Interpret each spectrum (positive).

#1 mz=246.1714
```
81.0745|145
95.0521|170
99.0451|150 "C5H7O2+"
125.1008|160
135.0825|334 "C9H11O+"
151.1115|274 "C10H15O+ (C2H9NO3 lost)"
153.0921|864 "C9H13O2+ (C3H11NO2 lost)"
167.0741|134
169.1264|187
211.1336|1000 "C12H19O3+ (H2O + NH3 lost)"
212.1352|171
226.0884|134
227.1289|146
229.1440|590 "C12H21O4+ (NH3 lost)"
```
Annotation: The ion is C12H24NO4+. Estimated probability 0.94. Retention 2.1 min.

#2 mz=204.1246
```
95.0533|164
95.0880|159 "C7H11+"
105.0748|140
123.0822|815 "C8H11O+ (CH7NO3 lost)"
138.1075|152
141.0919|226 "C8H13O2+ (CH5NO2 lost)"
151.0774|315 "C9H11O2+ (2 H2O + NH3 lost)"
152.0827|210
167.1030|255
169.0872|723 "C9H13O3+ (H2O + NH3 lost)"
185.1420|202
187.0980|1000 "C9H15O4+ (NH3 lost)"
188.1014|226
204.1216|197
```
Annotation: The ion is C9H18NO4+. Estimated probability 0.99. Retention 2.1 min.

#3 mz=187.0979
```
95.0866|297 "C7H11+ (C2H4O4 lost)"
99.0826|88 "C6H11O+ (C3H4O3 lost)"
107.0866|85 "C8H11+ (CH4O4 lost)"
123.0817|751 "C8H11O+ (CH2O2 + H2O lost)"
141.0910|468 "C8H13O2+ (CH2O2 lost)"
142.0975|80
151.0750|671 "C9H11O2+ (2 H2O lost)"
152.0801|73
153.0917|77
159.0960|72
169.0870|500 "C9H13O3+ (H2O lost)"
170.0898|80
171.1037|77
187.0979|1000 "precursor"
```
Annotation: Likely formula C9H14O4 ([M+H]+, ion C9H15O4+). Estimated probability 0.90. Retention 2.3 min.

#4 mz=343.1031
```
105.0364|95
119.0848|117 "C9H11+"
125.0965|104 "C8H13O+"
145.0540|80
163.0779|568 "C10H11O2+"
163.1129|104 "C11H15O+"
164.0801|183
181.0511|1000 "C9H9O4+"
182.0556|133
199.0614|158 "C9H11O5+"
209.1573|80
325.0941|233 "C15H17O8+ (H2O lost)"
341.1959|173
343.1042|147 "precursor"
```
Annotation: The ion is C15H19O9+. Estimated probability 0.99. Retention 2.7 min.

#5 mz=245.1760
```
99.0490|191
107.0876|169 "C8H11+"
109.1030|177 "C8H13+"
127.1124|350 "C8H15O+"
151.1119|149 "C10H15O+ (C3H10O3 lost)"
153.0583|160
153.0916|157
183.1020|139 "C10H15O3+ (C3H10O lost)"
191.1427|244 "C13H19O+ (3 H2O lost)"
208.1068|138
209.1060|159
209.1550|1000 "C13H21O2+ (2 H2O lost)"
211.1351|558 "C12H19O3+ (CH6O lost)"
227.1683|468 "C13H23O3+ (H2O lost)"
```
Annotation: The ion is C13H25O4+. Estimated probability 0.94. Retention 2.7 min.

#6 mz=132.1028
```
86.0982|915 "C5H12N+ (CH2O2 lost)"
87.0966|88
88.0118|119
95.0515|69
95.0883|99
104.0564|97
112.0882|74
113.0626|115
113.9670|97
125.9674|73
132.1038|1000 "precursor"
```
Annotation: Likely formula C6H13NO2 ([M+H]+, ion C6H14NO2+). Likely class: Carboxylic acids and derivatives. Estimated probability 0.96. Retention 2.8 min.
Structure candidates for C6H13NO2 [M+H]+, most likely first: Leucine, CC(C)CC(N)C(=O)O 0.34; Isoleucine, CCC(C)C(N)C(=O)O 0.04; not listed 0.62

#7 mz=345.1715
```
121.0666|152 "C8H9O+"
133.0664|153 "C9H9O+"
137.0610|1000 "C8H9O2+"
138.0653|101
145.0660|79 "C10H9O+"
163.0758|881 "C10H11O2+"
164.0811|108
181.0510|353 "C9H9O4+"
185.1664|84
203.1051|124
213.1639|90 "C16H21+"
263.1097|161 "C18H15O2+ (C2H10O3 lost)"
295.1354|214 "C19H19O3+ (CH6O2 lost)"
327.1593|253 "C20H23O4+ (H2O lost)"
```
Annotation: The ion is C20H25O5+. Likely class: Dibenzylbutane lignans. Estimated probability 1.00. Retention 3.0 min.

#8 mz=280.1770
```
97.1023|96 "C7H13+"
107.0872|62 "C8H11+"
125.0972|176 "C8H13O+"
153.0940|33
171.1016|212 "C9H15O3+"
172.1063|31
189.1137|168 "C9H17O4+ (C3H9NO2 lost)"
227.0594|49
227.1301|455 "C12H19O4+ (2 H2O + NH3 lost)"
228.1341|56
245.1393|1000 "C12H21O5+ (H2O + NH3 lost)"
246.1450|112
263.1517|130 "C12H23O6+ (NH3 lost)"
```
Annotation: Likely formula C12H22O6 ([M+NH4]+, ion C12H26NO6+). Estimated probability 0.95. Retention 3.0 min.

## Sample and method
Organism or sample type: Homo sapiens
Instrument: maXis
Preparation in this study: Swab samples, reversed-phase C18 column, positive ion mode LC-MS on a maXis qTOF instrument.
Method: C18 column, positive mode, maXis
Material: skin swab, chest
Project: Surferbiome Morocco
Tags: surferbiome, americangut
